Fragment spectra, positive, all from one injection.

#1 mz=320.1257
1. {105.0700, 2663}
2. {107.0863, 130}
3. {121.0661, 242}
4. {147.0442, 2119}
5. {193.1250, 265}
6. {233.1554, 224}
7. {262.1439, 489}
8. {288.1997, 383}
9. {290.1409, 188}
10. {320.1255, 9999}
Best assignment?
C18H19NNaO3+; most likely C18H19NO3 as [M+Na]+. No structure assigned. Class: Cinnamic acids and derivatives. This ion alone may not settle the call. It comes off at 3.6 min.
Peaks:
- 105.0700 = C8H9+
- 107.0863 = C8H11+
- 147.0442 = C9H7O2+
- 320.1255 = C18H19NNaO3+ (precursor)

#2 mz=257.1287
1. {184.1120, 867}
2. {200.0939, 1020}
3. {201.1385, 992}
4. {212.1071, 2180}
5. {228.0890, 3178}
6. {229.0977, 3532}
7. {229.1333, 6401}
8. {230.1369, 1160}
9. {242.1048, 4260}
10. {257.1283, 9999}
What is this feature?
The ion is C15H17N2O2+. It comes off at 3.6 min.
Peaks:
- 184.1120 = C13H14N+ loss of C2H3NO2
- 200.0939 = C12H12N2O+•
- 201.1385 = C13H17N2+ loss of C2O2
- 212.1071 = C14H14NO+ loss of CH3NO
- 228.0890 = C13H12N2O2+•
- 229.0977 = C13H13N2O2+ loss of C2H4
- 229.1333 = C14H17N2O+ loss of CO
- 242.1048 = C14H14N2O2+•
- 257.1283 = C15H17N2O2+ (precursor)

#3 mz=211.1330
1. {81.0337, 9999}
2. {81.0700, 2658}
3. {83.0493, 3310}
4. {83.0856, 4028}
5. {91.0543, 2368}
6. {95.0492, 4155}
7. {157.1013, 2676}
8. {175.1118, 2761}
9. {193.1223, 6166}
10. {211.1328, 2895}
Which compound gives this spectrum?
The ion is C12H19O3+. It comes off at 3.6 min.
Peaks:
- 81.0337 = C5H5O+
- 81.0700 = C6H9+
- 83.0493 = C5H7O+
- 83.0856 = C6H11+
- 91.0543 = C7H7+
- 95.0492 = C6H7O+
- 157.1013 = C12H13+ loss of 3 H2O
- 175.1118 = C12H15O+ loss of 2 H2O
- 193.1223 = C12H17O2+ loss of H2O
- 211.1328 = C12H19O3+ (precursor)

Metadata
Organism or sample type: Zea mays with Bacillus subtilis
MS platform: Q-Exactive
Preparation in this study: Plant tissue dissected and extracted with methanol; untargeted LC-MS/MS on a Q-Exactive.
Treatment: Bacillus subtilis inoculation
Material: corn plant tissue
Extract: methanol
Dataset: Corn-Bacillus Interaction V
